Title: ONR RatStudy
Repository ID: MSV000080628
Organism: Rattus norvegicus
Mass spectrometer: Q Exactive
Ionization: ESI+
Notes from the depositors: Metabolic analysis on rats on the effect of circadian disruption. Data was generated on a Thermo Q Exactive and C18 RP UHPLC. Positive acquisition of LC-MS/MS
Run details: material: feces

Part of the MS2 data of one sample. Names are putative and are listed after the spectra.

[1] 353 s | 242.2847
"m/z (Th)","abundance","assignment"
"242.284","100","C16H36N+ precursor"
"178.959","10",""
"105.932","5",""
"85.101","11","C6H13+"
"71.086","27","C5H11+"
"57.070","24","C4H9+"
[2] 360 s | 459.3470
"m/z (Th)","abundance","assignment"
"205.122","12","C13H17O2+"
"177.091","8","C11H13O2+"
"166.094","9",""
"165.091","100","C10H13O2+"
"149.096","9","C10H13O+"
"135.080","12","C9H11O+"
"119.086","40","C9H11+"
"95.086","9","C7H11+"
"81.070","10","C6H9+"
"69.070","9","C5H9+"
[3] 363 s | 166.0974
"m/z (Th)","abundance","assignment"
"166.098","93","C8H12N3O+ precursor"
"150.066","7","C7H8N3O+"
"149.071","34","C8H9N2O+"
"148.086","6","C8H10N3+"
"142.967","7",""
"125.082","88",""
"125.071","15","C6H9N2O+"
"124.087","100","C6H10N3+"
"123.091","7","C7H11N2+"
"84.044","26","C4H6NO+"
[4] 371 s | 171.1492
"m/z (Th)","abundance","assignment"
"171.149","100","C9H19N2O+ precursor"
"130.061","21",""
"100.112","8","C6H14N+"
"89.071","71","C3H9N2O+"
"83.086","10","C6H11+"
"72.045","37","C3H6NO+"
[5] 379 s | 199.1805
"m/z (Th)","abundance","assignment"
"199.180","36","C11H23N2O+ precursor"
"158.154","27","C9H20NO+"
"135.970","6",""
"133.974","6",""
"117.959","20",""
"115.964","34",""
"100.076","21","C5H10NO+"
"74.938","4",""
"74.097","100","C4H12N+"
"60.045","4",""
[6] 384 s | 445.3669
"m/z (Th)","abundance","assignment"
"427.357","6","C29H47O2+"
"205.122","5","C13H17O2+"
"166.095","5",""
"165.091","100","C10H13O2+"
"163.112","4","C11H15O+"
"135.081","5","C9H11O+"
"119.086","33","C9H11+"
"83.086","5","C6H11+"
"73.029","5","C3H5O2+"
"69.070","12","C5H9+"
[7] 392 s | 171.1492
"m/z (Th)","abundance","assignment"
"171.149","100","C9H19N2O+ precursor"
"130.061","21",""
"100.112","5","C6H14N+"
"89.071","79","C3H9N2O+"
"83.086","13","C6H11+"
"72.045","45","C3H6NO+"
"55.055","5","C4H7+"
[8] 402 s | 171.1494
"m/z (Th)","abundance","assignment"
"171.149","100","C9H19N2O+ precursor"
"130.061","26",""
"116.972","4",""
"100.112","4","C6H14N+"
"89.071","76","C3H9N2O+"
"83.086","12","C6H11+"
"72.045","51","C3H6NO+"
"55.055","4","C4H7+"
[9] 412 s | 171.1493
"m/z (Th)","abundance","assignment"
"171.149","100","C9H19N2O+ precursor"
"130.061","27",""
"116.972","4",""
"89.071","73","C3H9N2O+"
"83.086","12","C6H11+"
"72.045","45","C3H6NO+"
"55.055","4","C4H7+"
[10] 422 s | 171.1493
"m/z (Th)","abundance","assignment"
"171.149","100","C9H19N2O+ precursor"
"130.061","25",""
"116.972","4",""
"89.071","68","C3H9N2O+"
"83.086","12","C6H11+"
"72.045","44","C3H6NO+"
"55.055","2",""
[11] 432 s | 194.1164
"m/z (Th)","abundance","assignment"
"194.117","100","C11H16NO2+ precursor"
"152.081","8",""
"151.097","7",""
"136.087","25",""
"135.091","7",""
"135.044","50","C8H7O2+"
"133.086","11",""
"89.060","34",""
"59.050","12","C3H7O+"
"58.066","19","C3H8N+"
[12] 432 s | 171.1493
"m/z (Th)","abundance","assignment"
"171.149","100","C9H19N2O+ precursor"
"130.061","28",""
"116.972","4",""
"89.071","71","C3H9N2O+"
"83.086","10","C6H11+"
"72.045","48","C3H6NO+"
"55.055","4","C4H7+"
[13] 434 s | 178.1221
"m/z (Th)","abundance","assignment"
"178.123","100","C11H16NO+ precursor"
"137.082","8","C8H11NO+•"
"137.072","6",""
"136.087","14","C9H12O+•"
"119.049","46","C8H7O+"
"103.076","11",""
"91.054","11","C7H7+"
"88.022","21",""
"59.050","18","C3H7O+"
"58.066","19","C3H8N+"
[14] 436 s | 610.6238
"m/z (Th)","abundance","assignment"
"565.565","22","C36H73N2O2+"
"327.335","22","C20H43N2O+"
"311.312","20",""
"310.309","89","C20H40NO+"
"309.324","41","C20H41N2+"
"299.305","19","C18H39N2O+"
"283.282","16",""
"282.278","100","C18H36NO+"
"281.294","38","C18H37N2+"
"91.057","26",""
[15] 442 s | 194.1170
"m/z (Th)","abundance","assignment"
"194.117","100","C11H16NO2+ precursor"
"152.118","3",""
"152.082","2",""
"136.087","6",""
"136.047","4",""
"135.091","2",""
"135.044","49","C8H7O2+"
"133.086","2",""
"89.060","10",""
"58.066","16","C3H8N+"
[16] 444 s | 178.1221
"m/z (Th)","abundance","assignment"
"178.122","100","C11H16NO+ precursor"
"137.082","3",""
"136.087","9",""
"120.052","3",""
"119.049","45","C8H7O+"
"103.075","4",""
"91.054","10","C7H7+"
"88.021","3",""
"59.050","6","C3H7O+"
"58.066","21","C3H8N+"
[17] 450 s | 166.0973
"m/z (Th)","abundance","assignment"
"166.097","35","C8H12N3O+ precursor"
"148.087","12","C8H10N3+"
"125.091","5",""
"125.082","16",""
"125.071","10","C6H9N2O+"
"124.087","100","C6H10N3+"
"83.061","18","C4H7N2+"
"59.061","3",""
[18] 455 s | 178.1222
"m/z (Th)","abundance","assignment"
"178.122","100","C11H16NO+ precursor"
"136.087","5",""
"120.052","3",""
"119.049","40","C8H7O+"
"103.075","1",""
"97.076","2",""
"91.054","9","C7H7+"
"88.022","4",""
"59.050","3","C3H7O+"
"58.066","17","C3H8N+"
[19] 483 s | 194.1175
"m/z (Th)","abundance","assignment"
"194.118","100","C11H16NO2+ precursor"
"171.038","4",""
"170.973","9",""
"153.027","4",""
"141.970","5",""
"135.044","42","C8H7O2+"
"109.959","8",""
"107.960","6",""
"84.960","5",""
"58.066","14","C3H8N+"
[20] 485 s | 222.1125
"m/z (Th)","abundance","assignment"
"222.113","100","C12H16NO3+ precursor"
"199.996","12",""
"178.123","43","C11H16NO+"
"176.981","12",""
"163.039","17","C9H7O3+"
"149.023","21","C8H5O3+"
"119.049","43","C8H7O+"
"91.054","11","C7H7+"
"90.977","22",""
"58.066","40","C3H8N+"

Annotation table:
1 (242.2847): Ion formula C16H36N+; adduct and structure open. Class: Organonitrogen compounds. Confidence 1.00.
2 (459.3470): Ion formula C29H47O4+; adduct and structure open. Class: Prenol lipids.
3 (166.0974): Ion formula C8H12N3O+; adduct and structure open.
4 (171.1492): Likely formula C9H18N2O ([M+H]+, ion C9H19N2O+).
5 (199.1805): Likely formula C11H22N2O ([M+H]+, ion C11H23N2O+). Class: Organic carbonic acids and derivatives. Confidence 0.94.
Ranked candidates for C11H22N2O [M+H]+: 3-cyclohexyl-1,1-diethylurea, CCN(CC)C(=O)NC1CCCCC1, p=0.19; not listed, p=0.81
6 (445.3669): Tentative composition C29H49O3+.
7 (171.1492): Likely formula C9H18N2O ([M+H]+, ion C9H19N2O+). Confidence 0.93.
8 (171.1494): Likely formula C9H18N2O ([M+H]+, ion C9H19N2O+).
9 (171.1493): Likely formula C9H18N2O ([M+H]+, ion C9H19N2O+). Confidence 0.91.
Ranked candidates for C9H18N2O [M+H]+: 3-Cyclohexyl-1,1-dimethylurea, CN(C)C(=O)NC1CCCCC1, p=0.10; not listed, p=0.90
10 (171.1493): Likely formula C9H18N2O ([M+H]+, ion C9H19N2O+).
Ranked candidates for C9H18N2O [M+H]+: 3-Cyclohexyl-1,1-dimethylurea, CN(C)C(=O)NC1CCCCC1, p=0.10; not listed, p=0.90
11 (194.1164): Ion formula C11H16NO2+; adduct and structure open. Confidence 1.00.
Ranked candidates for C11H16NO2 [M]+: (4-carboxyphenyl)methyl-trimethylazanium, C[N+](C)(C)Cc1ccc(C(=O)O)cc1, p=0.41; not listed, p=0.59
12 (171.1493): Likely formula C9H18N2O ([M+H]+, ion C9H19N2O+).
Ranked candidates for C9H18N2O [M+H]+: 3-Cyclohexyl-1,1-dimethylurea, CN(C)C(=O)NC1CCCCC1, p=0.10; not listed, p=0.90
13 (178.1221): Ion formula C11H16NO+; adduct and structure open. Confidence 0.99.
Ranked candidates for C11H16NO [M]+: (2-formylphenyl)methyl-trimethylazanium, C[N+](C)(C)Cc1ccccc1C=O, p=0.18; (3-formylphenyl)methyl-trimethylazanium, C[N+](C)(C)Cc1cccc(C=O)c1, p=0.10; trimethyl(phenacyl)azanium, C[N+](C)(C)CC(=O)c1ccccc1, p=0.08; (4-formylphenyl)methyl-trimethylazanium, C[N+](C)(C)Cc1ccc(C=O)cc1, p=0.05; not listed, p=0.59
14 (610.6238): Ion formula C38H80N3O2+; adduct and structure open. This ion alone may not settle the call. Confidence 0.95.
15 (194.1170): Ion formula C11H16NO2+; adduct and structure open. Confidence 1.00.
Ranked candidates for C11H16NO2 [M]+: (4-carboxyphenyl)methyl-trimethylazanium, C[N+](C)(C)Cc1ccc(C(=O)O)cc1, p=0.41; not listed, p=0.59
16 (178.1221): Ion formula C11H16NO+; adduct and structure open. Confidence 1.00.
Ranked candidates for C11H16NO [M]+: (2-formylphenyl)methyl-trimethylazanium, C[N+](C)(C)Cc1ccccc1C=O, p=0.08; (3-formylphenyl)methyl-trimethylazanium, C[N+](C)(C)Cc1cccc(C=O)c1, p=0.05; not listed, p=0.87
17 (166.0973): Likely formula C8H11N3O ([M+H]+, ion C8H12N3O+). Confidence 0.89.
Ranked candidates for C8H11N3O [M+H]+: N-(2,5-dimethylpyrimidin-4-yl)acetamide, CC(=O)Nc1nc(C)ncc1C (in silico), p=0.09; CC(=O)Nc1cnc(C)nc1C (in silico), p=0.04; CC(=O)Nc1nc(C)cnc1C (in silico), p=0.04; not listed, p=0.83
18 (178.1222): Ion formula C11H16NO+; adduct and structure open.
Ranked candidates for C11H16NO [M]+: (2-formylphenyl)methyl-trimethylazanium, C[N+](C)(C)Cc1ccccc1C=O, p=0.08; (3-formylphenyl)methyl-trimethylazanium, C[N+](C)(C)Cc1cccc(C=O)c1, p=0.05; not listed, p=0.87
19 (194.1175): Ion formula C11H16NO2+; adduct and structure open.
Ranked candidates: 4-[2-(methylamino)propyl]benzoic acid, CNC(C)Cc1ccc(C(=O)O)cc1 as [M+H]+, p=0.06; 3,4-Methylenedioxy-N-methylamphetamine (MDMA), CNC(C)Cc1ccc2c(c1)OCO2 as [M+H]+, p=0.06; (4-carboxyphenyl)methyl-trimethylazanium, C[N+](C)(C)Cc1ccc(C(=O)O)cc1 as [M]+, p=0.05; not listed, p=0.83
20 (222.1125): Ion formula C12H16NO3+; adduct and structure open. Confidence 1.00.
Ranked candidates for C12H16NO3 [M]+: C[N+](C)(C)CC(=O)c1ccc(C(=O)O)cc1 (in silico), p=0.10; C[N+](C)(C)C(C(=O)O)C(=O)c1ccccc1 (in silico), p=0.10; not listed, p=0.80
